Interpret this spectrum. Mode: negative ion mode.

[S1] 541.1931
59.0138 = 145 (C2H3O2-)
108.0218 = 31
109.0297 = 57 (C6H5O2-)
111.0089 = 52 (C5H3O3-)
125.0247 = 76 (C6H5O3-)
137.0974 = 32
139.0039 = 123
140.0117 = 937 (C6H4O4-•)
141.0198 = 47 (C6H5O4-)
154.0272 = 40
155.0352 = 999 (C7H7O4-)
169.0142 = 92 (C7H5O5-)
181.0874 = 45 (C10H13O3-)
197.1181 = 37
241.1078 = 32
317.0883 = 52 (C13H17O9-)
481.1740 = 34
541.1918 = 538 (C25H33O13- (precursor))
Annotation: Ion C25H33O13-, likely [M-H]- of C25H34O13; structure open. Collision energy 27.5.

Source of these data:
Study organism: Persicaria chinensis
Mass spectrometer: Q Exactive
Project: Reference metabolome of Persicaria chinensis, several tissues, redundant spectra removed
